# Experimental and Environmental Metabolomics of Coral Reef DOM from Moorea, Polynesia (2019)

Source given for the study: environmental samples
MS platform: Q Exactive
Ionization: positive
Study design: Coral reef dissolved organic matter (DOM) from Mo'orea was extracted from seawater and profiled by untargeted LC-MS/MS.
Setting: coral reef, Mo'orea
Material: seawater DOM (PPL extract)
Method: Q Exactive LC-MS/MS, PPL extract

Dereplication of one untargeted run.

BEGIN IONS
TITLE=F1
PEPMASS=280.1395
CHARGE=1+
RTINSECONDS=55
126.0552 141 C6H8NO2+ (loss of C5H14O5)
139.0393 140 C7H7O3+ (loss of C4H15NO4)
144.0657 149 C6H10NO3+ (loss of C5H12O4)
152.0708 151 C8H10NO2+ (loss of C3H12O5)
170.0814 226 C8H12NO3+ (loss of C3H10O4)
212.0921 215 C10H14NO4+ (loss of CH8O3)
230.1027 603 C10H16NO5+ (loss of CH6O2)
244.1180 132 C11H18NO5+ (loss of 2 H2O)
248.1133 999 C10H18NO6+ (loss of CH4O)
262.1289 408 C11H20NO6+ (loss of H2O)
END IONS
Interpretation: Ion C11H22NO7+, likely [M+H]+ of C11H21NO7; structure open. Likely class: Organooxygen compounds.

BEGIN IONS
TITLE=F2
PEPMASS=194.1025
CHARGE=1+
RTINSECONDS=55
81.0337 105 C5H5O+ (loss of C2H11NO4)
85.0286 871 C4H5O2+ (loss of C3H11NO3)
87.0442 146 C4H7O2+ (loss of C3H9NO3)
97.0285 275 C5H5O2+ (loss of C2H11NO3)
99.0442 899 C5H7O2+ (loss of C2H9NO3)
113.0598 131 C6H9O2+ (loss of CH7NO3)
127.0391 999 C6H7O3+ (loss of CH9NO2)
129.0547 284 C6H9O3+ (loss of CH7NO2)
145.0497 232 C6H9O4+ (loss of CH7NO)
159.0654 229 C7H11O4+ (loss of H2O + NH3)
END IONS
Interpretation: Ion C7H16NO5+, likely [M+NH4]+ of C7H12O5; structure open.

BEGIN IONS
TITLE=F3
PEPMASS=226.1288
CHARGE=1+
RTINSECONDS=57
85.0286 669 C4H5O2+ (loss of C4H15NO4)
87.0442 360 C4H7O2+ (loss of C4H13NO4)
97.0285 212 C5H5O2+ (loss of C3H15NO4)
99.0441 401 C5H7O2+ (loss of C3H13NO4)
105.0547 120 C4H9O3+ (loss of C4H11NO3)
127.0391 999 C6H7O3+ (loss of C2H13NO3)
141.0547 150 C7H9O3+ (loss of CH11NO3)
145.0497 335 C6H9O4+ (loss of C2H11NO2)
159.0654 506 C7H11O4+ (loss of CH9NO2)
177.0759 190 C7H13O5+ (loss of CH7NO)
END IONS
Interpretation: Ion C8H20NO6+, likely [M+NH4]+ of C8H16O6; structure open. Likely class: Organooxygen compounds.

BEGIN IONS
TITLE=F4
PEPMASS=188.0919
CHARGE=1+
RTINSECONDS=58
83.0494 216 C5H7O+ (loss of C3H7NO3)
84.0446 861 C4H6NO+ (loss of C4H8O3)
85.0286 249 C4H5O2+ (loss of C4H9NO2)
110.0602 159 C6H8NO+ (loss of C2H6O3)
111.0441 562 C6H7O2+ (loss of C2H7NO2)
126.0551 717 C6H8NO2+ (loss of C2H6O2)
128.0707 999 C6H10NO2+ (loss of C2H4O2)
146.0813 134 C6H12NO3+ (loss of C2H2O)
170.0814 330 C8H12NO3+ (loss of H2O)
188.0919 168 precursor
END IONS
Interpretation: The ion is C8H14NO4+. Likely class: Organooxygen compounds. Possibly formed in the source.

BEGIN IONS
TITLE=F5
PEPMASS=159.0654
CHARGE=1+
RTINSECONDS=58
81.0338 375 C5H5O+ (loss of C2H6O3)
83.0494 89 C5H7O+ (loss of C2H4O3)
85.0286 999 C4H5O2+ (loss of C3H6O2)
97.0286 502 C5H5O2+ (loss of C2H6O2)
99.0442 736 C5H7O2+ (loss of C2H4O2)
109.0286 174 C6H5O2+ (loss of CH6O2)
111.0442 126 C6H7O2+ (loss of CH4O2)
113.0598 162 C6H9O2+ (loss of CH2O2)
127.0392 371 C6H7O3+ (loss of CH4O)
159.0656 114 precursor
END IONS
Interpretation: The ion is C7H11O4+. Possibly formed in the source.

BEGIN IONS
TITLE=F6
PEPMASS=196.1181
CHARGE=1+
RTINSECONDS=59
75.0444 784 C3H7O2+ (loss of C4H11NO3)
83.0494 68 C5H7O+ (loss of C2H11NO4)
85.0286 279 C4H5O2+ (loss of C3H13NO3)
87.0442 999 C4H7O2+ (loss of C3H11NO3)
97.0285 85 C5H5O2+ (loss of C2H13NO3)
99.0442 125 C5H7O2+ (loss of C2H11NO3)
101.0598 150 C5H9O2+ (loss of C2H9NO3)
115.0391 78 C5H7O3+ (loss of C2H11NO2)
129.0547 278 C6H9O3+ (loss of CH9NO2)
147.0653 230 C6H11O4+ (loss of CH7NO)
END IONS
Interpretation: The ion is C7H18NO5+. Likely class: Organooxygen compounds.

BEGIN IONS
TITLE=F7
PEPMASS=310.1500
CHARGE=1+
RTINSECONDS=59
75.0444 303 C3H7O2+
85.0286 466 C4H5O2+
116.0708 839 C5H10NO2+ (loss of C7H14O6)
127.0392 347 C6H7O3+ (loss of C6H17NO5)
129.0548 389 C6H9O3+ (loss of C6H15NO5)
148.0970 367 C6H14NO3+ (loss of C6H10O5)
158.0815 999 C7H12NO3+ (loss of C5H12O5)
218.1026 527 C9H16NO5+ (loss of C3H8O3)
278.1239 649 C11H20NO7+ (loss of CH4O)
292.1395 461 C12H22NO7+ (loss of H2O)
END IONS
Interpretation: The ion is C12H24NO8+.

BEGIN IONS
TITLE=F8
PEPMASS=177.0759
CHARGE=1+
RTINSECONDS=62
75.0444 230 C3H7O2+ (loss of C4H6O3)
81.0338 192 C5H5O+ (loss of C2H8O4)
85.0286 999 C4H5O2+ (loss of C3H8O3)
87.0443 375 C4H7O2+ (loss of C3H6O3)
97.0286 342 C5H5O2+ (loss of C2H8O3)
99.0442 471 C5H7O2+ (loss of C2H6O3)
101.0235 101 C4H5O3+ (loss of C3H8O2)
109.0286 126 C6H5O2+ (loss of CH8O3)
127.0392 610 C6H7O3+ (loss of CH6O2)
149.0236 118
END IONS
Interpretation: The ion is C7H13O5+. Possibly formed in the source.

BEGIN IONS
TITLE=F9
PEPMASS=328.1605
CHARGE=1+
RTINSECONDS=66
75.0444 305 C3H7O2+
85.0286 483 C4H5O2+
87.0442 999 C4H7O2+
97.0286 866 C5H5O2+
111.0442 318 C6H7O2+
115.0391 532 C5H7O3+
129.0548 274 C6H9O3+ (loss of C6H17NO6)
133.0497 339 C5H9O4+ (loss of C7H17NO5)
169.0498 285 C8H9O4+ (loss of C4H17NO5)
211.0603 228 C10H11O5+ (loss of C2H15NO4)
END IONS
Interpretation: Ion C12H26NO9+, likely [M+NH4]+ of C12H22O9; structure open. Likely class: Organooxygen compounds.

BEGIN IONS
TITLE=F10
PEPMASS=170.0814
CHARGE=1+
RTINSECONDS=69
82.0654 162 C5H8N+ (loss of C3H4O3)
83.0494 452 C5H7O+ (loss of C3H5NO2)
84.0446 303 C4H6NO+ (loss of C4H6O2)
86.0602 113 C4H8NO+ (loss of C4H4O2)
110.0602 279 C6H8NO+ (loss of C2H4O2)
111.0442 740 C6H7O2+ (loss of C2H5NO)
128.0707 999 C6H10NO2+ (loss of C2H2O)
138.0915 586
152.0707 176 C8H10NO2+ (loss of H2O)
170.0816 222 precursor
END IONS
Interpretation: The ion is C8H12NO3+.

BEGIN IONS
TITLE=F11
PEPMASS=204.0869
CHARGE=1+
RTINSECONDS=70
83.0494 386 C5H7O+ (loss of C3H7NO4)
84.0447 445 C4H6NO+ (loss of C4H8O4)
85.0286 441 C4H5O2+ (loss of C4H9NO3)
99.0442 385 C5H7O2+ (loss of C3H7NO3)
111.0442 439 C6H7O2+ (loss of C2H7NO3)
126.0551 719 C6H8NO2+ (loss of C2H6O3)
130.0501 999 C5H8NO3+ (loss of C3H6O2)
138.0551 737 C7H8NO2+ (loss of CH6O3)
144.0657 817 C6H10NO3+ (loss of C2H4O2)
186.0766 346 C8H12NO4+ (loss of H2O)
END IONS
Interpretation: The ion is C8H14NO5+.

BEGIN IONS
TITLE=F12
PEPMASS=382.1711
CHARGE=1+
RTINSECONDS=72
84.0446 266 C4H6NO+
97.0286 285 C5H5O2+
98.0601 220 C5H8NO+
111.0442 205 C6H7O2+
126.0551 999 C6H8NO2+
138.0552 963 C7H8NO2+
144.0657 691 C6H10NO3+
168.0658 335 C8H10NO3+
186.0764 798 C8H12NO4+ (loss of C7H16O6)
204.0869 999 C8H14NO5+ (loss of C7H14O5)
END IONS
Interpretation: Ion C15H28NO10+, likely [M+H]+ of C15H27NO10; structure open. Likely class: Organooxygen compounds.

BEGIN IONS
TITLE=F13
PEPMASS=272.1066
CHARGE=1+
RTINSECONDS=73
109.0762 192 C6H9N2+ (loss of C5H9NO3S)
141.0482 85 C6H9N2S+ (loss of C5H9NO3)
142.0562 108
170.0748 166 C7H12N3S+ (loss of C4H6O3)
181.0432 123 C8H9N2OS+ (loss of C3H9NO2)
182.0927 137 C8H12N3O2+ (loss of C3H6OS)
212.0855 142 C9H14N3OS+ (loss of C2H4O2)
213.0695 289 C9H13N2O2S+ (loss of C2H5NO)
230.0962 413 C9H16N3O2S+ (loss of C2H2O)
272.1068 999 precursor
END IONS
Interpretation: Ion C11H18N3O3S+, likely [M+H]+ of C11H17N3O3S; structure open. Likely class: Carboxylic acids and derivatives.
Possible structures for C11H17N3O3S [M+H]+ (probability): COC(=O)C(Cc1c(SC)ncn1C)NC(C)=O (in silico): 11% | other: 89%

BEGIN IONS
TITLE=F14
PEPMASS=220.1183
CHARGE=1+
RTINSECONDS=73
83.0494 174 C5H7O+ (loss of C4H11NO4)
84.0446 624 C4H6NO+ (loss of C5H12O4)
110.0602 337 C6H8NO+ (loss of C3H10O4)
111.0442 381 C6H7O2+ (loss of C3H11NO3)
126.0551 999 C6H8NO2+ (loss of C3H10O3)
128.0708 829 C6H10NO2+ (loss of C3H8O3)
146.0814 254 C6H12NO3+ (loss of C3H6O2)
152.0708 164 C8H10NO2+ (loss of CH8O3)
170.0814 712 C8H12NO3+ (loss of CH6O2)
188.0920 619 C8H14NO4+ (loss of CH4O)
END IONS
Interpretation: Ion C9H18NO5+, likely [M+H]+ of C9H17NO5; structure open. Likely class: Organooxygen compounds.

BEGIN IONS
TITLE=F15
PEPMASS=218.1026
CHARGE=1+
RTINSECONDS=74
84.0446 422 C4H6NO+ (loss of C5H10O4)
97.0286 292 C5H5O2+ (loss of C4H11NO3)
98.0602 266 C5H8NO+ (loss of C4H8O4)
126.0551 999 C6H8NO2+ (loss of C3H8O3)
138.0551 397 C7H8NO2+ (loss of C2H8O3)
140.0707 197 C7H10NO2+ (loss of C2H6O3)
144.0657 292 C6H10NO3+ (loss of C3H6O2)
158.0815 519 C7H12NO3+ (loss of C2H4O2)
168.0657 304 C8H10NO3+ (loss of CH6O2)
186.0763 311 C8H12NO4+ (loss of CH4O)
END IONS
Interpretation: The ion is C9H16NO5+.

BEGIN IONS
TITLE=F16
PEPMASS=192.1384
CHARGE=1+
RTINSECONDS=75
91.0542 22
100.0758 63 C5H10NO+ (loss of C7H8)
109.0649 28
119.0493 979 C8H7O+ (loss of C4H11N)
127.0391 59
157.0499 17
174.0915 10
192.1384 999 precursor
END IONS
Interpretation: The ion is C12H18NO+. Likely class: Benzene and substituted derivatives.

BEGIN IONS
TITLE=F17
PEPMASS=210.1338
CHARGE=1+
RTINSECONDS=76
83.0494 213 C5H7O+ (loss of C3H13NO4)
85.0286 813 C4H5O2+ (loss of C4H15NO3)
85.0650 173 C5H9O+ (loss of C3H11NO4)
87.0442 999 C4H7O2+ (loss of C4H13NO3)
99.0442 310 C5H7O2+ (loss of C3H13NO3)
101.0235 209 C4H5O3+ (loss of C4H15NO2)
129.0548 152 C6H9O3+ (loss of C2H11NO2)
143.0341 306
143.0704 241 C7H11O3+ (loss of CH9NO2)
161.0811 205 C7H13O4+ (loss of CH7NO)
END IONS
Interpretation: Ion C8H20NO5+, likely [M+NH4]+ of C8H16O5; structure open.

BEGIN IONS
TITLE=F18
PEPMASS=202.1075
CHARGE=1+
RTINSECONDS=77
83.0494 495 C5H7O+ (loss of C4H9NO3)
84.0446 999 C4H6NO+ (loss of C5H10O3)
99.0442 943 C5H7O2+ (loss of C4H9NO2)
111.0442 617 C6H7O2+ (loss of C3H9NO2)
125.0599 574 C7H9O2+ (loss of C2H7NO2)
126.0551 582 C6H8NO2+ (loss of C3H8O2)
128.0708 948 C6H10NO2+ (loss of C3H6O2)
142.0865 661 C7H12NO2+ (loss of C2H4O2)
170.0814 489 C8H12NO3+ (loss of CH4O)
202.1071 571 precursor
END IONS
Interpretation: The ion is C9H16NO4+.

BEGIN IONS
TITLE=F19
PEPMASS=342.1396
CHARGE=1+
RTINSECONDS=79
85.0286 637 C4H5O2+
87.0442 603 C4H7O2+
97.0286 539 C5H5O2+
111.0442 424 C6H7O2+
113.0235 415 C5H5O3+
127.0391 414 C6H7O3+
169.0498 432 C8H9O4+ (loss of C4H15NO6)
179.0341 381 C9H7O4+ (loss of C3H17NO6)
239.0553 999 C11H11O6+ (loss of CH13NO4)
257.0659 488 C11H13O7+ (loss of CH11NO3)
END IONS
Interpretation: Ion C12H24NO10+, likely [M+NH4]+ of C12H20O10; structure open.

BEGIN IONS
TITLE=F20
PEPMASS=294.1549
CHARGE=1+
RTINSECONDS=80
85.0286 163 C4H5O2+
101.0599 115 C5H9O2+ (loss of C7H15NO5)
111.0443 117 C6H7O2+ (loss of C6H17NO5)
127.0393 119 C6H7O3+ (loss of C6H17NO4)
128.0706 113 C6H10NO2+ (loss of C6H14O5)
144.0660 111 C6H10NO3+ (loss of C6H14O4)
184.0971 126 C9H14NO3+ (loss of C3H10O4)
226.1081 136 C11H16NO4+ (loss of CH8O3)
244.1182 441 C11H18NO5+ (loss of CH6O2)
262.1291 999 C11H20NO6+ (loss of CH4O)
END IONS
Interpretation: The ion is C12H24NO7+. Likely class: Organooxygen compounds.

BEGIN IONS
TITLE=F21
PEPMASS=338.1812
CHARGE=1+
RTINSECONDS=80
85.0287 223 C4H5O2+
88.0760 232 C4H10NO+
98.0602 254 C5H8NO+
100.0758 302 C5H10NO+
130.0866 459 C6H12NO2+
144.1022 456 C7H14NO2+ (loss of C7H14O6)
146.0816 257 C6H12NO3+ (loss of C8H16O5)
160.0972 638 C7H14NO3+ (loss of C7H14O5)
306.1555 999 C13H24NO7+ (loss of CH4O)
320.1723 407
END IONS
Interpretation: The ion is C14H28NO8+. Likely class: Organooxygen compounds.

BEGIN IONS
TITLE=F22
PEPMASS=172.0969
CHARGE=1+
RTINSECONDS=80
85.0650 143 C5H9O+ (loss of C3H5NO2)
95.0493 85 C6H7O+ (loss of C2H7NO2)
96.0445 673 C5H6NO+ (loss of C3H8O2)
98.0602 102 C5H8NO+ (loss of C3H6O2)
110.0602 89 C6H8NO+ (loss of C2H6O2)
112.0758 142 C6H10NO+ (loss of C2H4O2)
113.0598 609 C6H9O2+ (loss of C2H5NO)
130.0865 151 C6H12NO2+ (loss of C2H2O)
154.0864 301 C8H12NO2+ (loss of H2O)
172.0971 999 precursor
END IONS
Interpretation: The ion is C8H14NO3+.

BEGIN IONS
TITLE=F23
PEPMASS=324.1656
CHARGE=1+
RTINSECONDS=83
84.0447 177 C4H6NO+
87.0444 248 C4H7O2+
100.0759 284 C5H10NO+
111.0442 236 C6H7O2+
115.0391 173 C5H7O3+
116.0709 309 C5H10NO2+
130.0865 450 C6H12NO2+ (loss of C7H14O6)
146.0813 178 C6H12NO3+ (loss of C7H14O5)
274.1292 179 C12H20NO6+ (loss of CH6O2)
292.1394 999 C12H22NO7+ (loss of CH4O)
END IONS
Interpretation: Ion C13H26NO8+, likely [M+H]+ of C13H25NO8; structure open.

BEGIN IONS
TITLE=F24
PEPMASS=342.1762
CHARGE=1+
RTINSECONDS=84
75.0444 662 C3H7O2+
85.0286 912 C4H5O2+
87.0443 999 C4H7O2+
97.0286 874 C5H5O2+
101.0599 391 C5H9O2+
111.0442 580 C6H7O2+
127.0392 455 C6H7O3+
129.0547 546 C6H9O3+
143.0341 447 C6H7O4+ (loss of C7H21NO5)
257.0670 410
END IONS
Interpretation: Ion C13H28NO9+, likely [M+NH4]+ of C13H24O9; structure open. Likely class: Organooxygen compounds.

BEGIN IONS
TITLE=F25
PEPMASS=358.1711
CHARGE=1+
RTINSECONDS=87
85.0286 512 C4H5O2+
87.0442 999 C4H7O2+
97.0285 738 C5H5O2+
99.0441 217 C5H7O2+
109.0285 230 C6H5O2+
115.0391 264 C5H7O3+
127.0391 637 C6H7O3+
133.0497 395 C5H9O4+
159.0656 263 C7H11O4+ (loss of C6H17NO6)
177.0761 264 C7H13O5+ (loss of C6H15NO5)
END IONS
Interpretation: Ion C13H28NO10+, likely [M+NH4]+ of C13H24O10; structure open.

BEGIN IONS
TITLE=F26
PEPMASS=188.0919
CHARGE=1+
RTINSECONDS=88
84.0446 210 C4H6NO+ (loss of C4H8O3)
86.0602 177 C4H8NO+ (loss of C4H6O3)
111.0442 172 C6H7O2+ (loss of C2H7NO2)
114.0551 361 C5H8NO2+ (loss of C3H6O2)
126.0551 180 C6H8NO2+ (loss of C2H6O2)
128.0707 999 C6H10NO2+ (loss of C2H4O2)
146.0813 627 C6H12NO3+ (loss of C2H2O)
156.0657 302 C7H10NO3+ (loss of CH4O)
170.0814 117 C8H12NO3+ (loss of H2O)
188.0922 139 precursor
END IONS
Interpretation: The ion is C8H14NO4+. Likely class: Organooxygen compounds.

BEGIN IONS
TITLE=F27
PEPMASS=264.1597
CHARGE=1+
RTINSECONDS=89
84.0446 67 C4H6NO+ (loss of C11H16O2)
126.0551 103 C6H8NO2+ (loss of C9H14O)
127.0392 29 C6H7O3+ (loss of C9H15N)
128.0707 47 C6H10NO2+ (loss of C9H12O)
137.0235 30 C7H5O3+ (loss of C8H17N)
169.0499 35
214.1076 49
232.1176 66
246.1128 75
264.1599 999 precursor
END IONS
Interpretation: The ion is C15H22NO3+.

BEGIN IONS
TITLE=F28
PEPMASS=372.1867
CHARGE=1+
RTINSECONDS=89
85.0286 999 C4H5O2+
87.0443 659 C4H7O2+
97.0286 474 C5H5O2+
99.0442 427 C5H7O2+
111.0442 403 C6H7O2+
127.0391 492 C6H7O3+
145.0497 342 C6H9O4+
155.0341 464 C7H7O4+
159.0656 381 C7H11O4+
177.0760 343 C7H13O5+ (loss of C7H17NO5)
END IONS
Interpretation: Ion C14H30NO10+, likely [M+NH4]+ of C14H26O10; structure open. Likely class: Organooxygen compounds.

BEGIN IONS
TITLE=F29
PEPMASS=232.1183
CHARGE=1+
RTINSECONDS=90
84.0446 800 C4H6NO+ (loss of C6H12O4)
98.0602 554 C5H8NO+ (loss of C5H10O4)
110.0603 484 C6H8NO+ (loss of C4H10O4)
111.0442 375 C6H7O2+ (loss of C4H11NO3)
126.0551 999 C6H8NO2+ (loss of C4H10O3)
128.0707 368 C6H10NO2+ (loss of C4H8O3)
138.0551 905 C7H8NO2+ (loss of C3H10O3)
140.0707 787 C7H10NO2+ (loss of C3H8O3)
182.0814 391 C9H12NO3+ (loss of CH6O2)
200.0919 621 C9H14NO4+ (loss of CH4O)
END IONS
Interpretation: The ion is C10H18NO5+.

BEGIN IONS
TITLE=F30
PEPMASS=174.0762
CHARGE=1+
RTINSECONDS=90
86.0602 91 C4H8NO+ (loss of C3H4O3)
88.0758 66 C4H10NO+ (loss of C3H2O3)
96.0445 127 C5H6NO+ (loss of C2H6O3)
100.0394 387 C4H6NO2+ (loss of C3H6O2)
114.0551 183 C5H8NO2+ (loss of C2H4O2)
128.0707 527 C6H10NO2+ (loss of CH2O2)
132.0656 999 C5H10NO3+ (loss of C2H2O)
142.0500 309 C6H8NO3+ (loss of CH4O)
156.0656 165 C7H10NO3+ (loss of H2O)
174.0767 118 precursor
END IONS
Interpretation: Ion C7H12NO4+, likely [M+H]+ of C7H11NO4; structure open. Likely class: Carboxylic acids and derivatives.

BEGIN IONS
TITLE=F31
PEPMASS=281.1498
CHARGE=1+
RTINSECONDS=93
111.0442 16 C6H7O2+ (loss of C8H14N2O2)
123.0800 25 C8H11O+ (loss of C6H10N2O3)
127.0391 16 C6H7O3+ (loss of C8H14N2O)
136.0621 23
162.0413 17
175.1117 16 C12H15O+ (loss of C2H6N2O3)
245.1293 200 C14H17N2O2+ (loss of 2 H2O)
263.1042 27
263.1396 245 C14H19N2O3+ (loss of H2O)
281.1510 999 precursor
END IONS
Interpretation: Tentative composition C14H21N2O4+.

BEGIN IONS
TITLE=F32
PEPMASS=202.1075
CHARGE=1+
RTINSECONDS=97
75.0444 152 C3H7O2+ (loss of C6H9NO2)
83.0494 143 C5H7O+ (loss of C4H9NO3)
84.0447 999 C4H6NO+ (loss of C5H10O3)
98.0602 193 C5H8NO+ (loss of C4H8O3)
110.0602 144 C6H8NO+ (loss of C3H8O3)
111.0442 142 C6H7O2+ (loss of C3H9NO2)
126.0552 884 C6H8NO2+ (loss of C3H8O2)
140.0708 182 C7H10NO2+ (loss of C2H6O2)
142.0865 233 C7H12NO2+ (loss of C2H4O2)
202.1073 194 precursor
END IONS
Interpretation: The ion is C9H16NO4+.

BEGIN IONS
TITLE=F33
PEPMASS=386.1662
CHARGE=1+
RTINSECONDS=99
83.0494 191 C5H7O+
85.0286 488 C4H5O2+
87.0443 245 C4H7O2+
99.0442 345 C5H7O2+
100.0759 180
111.0442 370 C6H7O2+
127.0392 268 C6H7O3+
155.0341 999 C7H7O4+
159.0656 183 C7H11O4+
173.0448 332 C7H9O5+
END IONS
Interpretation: Ion C14H28NO11+, likely [M+NH4]+ of C14H24O11; structure open. Likely class: Organooxygen compounds.

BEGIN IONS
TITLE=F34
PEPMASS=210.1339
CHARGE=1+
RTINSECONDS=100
83.0494 145 C5H7O+ (loss of C3H13NO4)
85.0286 999 C4H5O2+ (loss of C4H15NO3)
87.0442 387 C4H7O2+ (loss of C4H13NO3)
99.0442 124 C5H7O2+ (loss of C3H13NO3)
101.0599 155 C5H9O2+ (loss of C3H11NO3)
111.0442 88 C6H7O2+ (loss of C2H13NO3)
115.0755 104 C6H11O2+ (loss of C2H9NO3)
129.0547 79 C6H9O3+ (loss of C2H11NO2)
143.0705 123 C7H11O3+ (loss of CH9NO2)
161.0811 71 C7H13O4+ (loss of CH7NO)
END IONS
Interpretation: Ion C8H20NO5+, likely [M+NH4]+ of C8H16O5; structure open.

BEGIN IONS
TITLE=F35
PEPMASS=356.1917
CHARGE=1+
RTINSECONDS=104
83.0495 327 C5H7O+
85.0286 999 C4H5O2+
87.0443 497 C4H7O2+
97.0285 255 C5H5O2+
99.0442 519 C5H7O2+
101.0599 294 C5H9O2+
111.0442 474 C6H7O2+
127.0392 406 C6H7O3+
129.0547 336 C6H9O3+
339.1121 283
END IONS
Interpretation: The ion is C14H30NO9+. Another ion of the same compound would help confirm this.

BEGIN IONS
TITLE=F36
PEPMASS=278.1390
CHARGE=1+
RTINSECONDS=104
111.0442 40 C6H7O2+ (loss of C9H13NO2)
125.0599 120 C7H9O2+ (loss of C8H11NO2)
126.0551 40 C6H8NO2+ (loss of C9H12O2)
128.0706 46 C6H10NO2+ (loss of C9H10O2)
142.0865 40 C7H12NO2+ (loss of C8H8O2)
158.0814 143 C7H12NO3+ (loss of C8H8O)
184.0972 76 C9H14NO3+ (loss of C6H6O)
246.1340 47
260.1277 56 C15H18NO3+ (loss of H2O)
278.1400 999 precursor
END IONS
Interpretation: The ion is C15H20NO4+.

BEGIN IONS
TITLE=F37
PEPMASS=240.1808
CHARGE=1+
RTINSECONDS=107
81.0338 112 C5H5O+ (loss of C5H21NO4)
87.0442 214 C4H7O2+ (loss of C6H19NO3)
89.0599 572 C4H9O2+ (loss of C6H17NO3)
99.0442 217 C5H7O2+ (loss of C5H19NO3)
127.0392 241
133.0860 310
141.0547 148
159.0655 326
173.0811 170
195.1230 999 C8H19O5+ (loss of C2H7N)
END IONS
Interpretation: Ion C10H26NO5+, likely [M+NH4]+ of C10H22O5; structure open.

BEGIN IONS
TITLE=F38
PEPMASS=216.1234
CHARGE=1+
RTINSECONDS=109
98.0602 130 C5H8NO+ (loss of C5H10O3)
110.0603 119 C6H8NO+ (loss of C4H10O3)
112.0758 423 C6H10NO+ (loss of C4H8O3)
125.0600 109 C7H9O2+ (loss of C3H9NO2)
130.0865 329 C6H12NO2+ (loss of C4H6O2)
142.0865 145 C7H12NO2+ (loss of C3H6O2)
156.0657 229 C7H10NO3+ (loss of C3H8O)
180.1021 116 C10H14NO2+ (loss of 2 H2O)
198.1127 179 C10H16NO3+ (loss of H2O)
216.1233 999 precursor
END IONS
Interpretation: Ion C10H18NO4+, likely [M+H]+ of C10H17NO4; structure open.
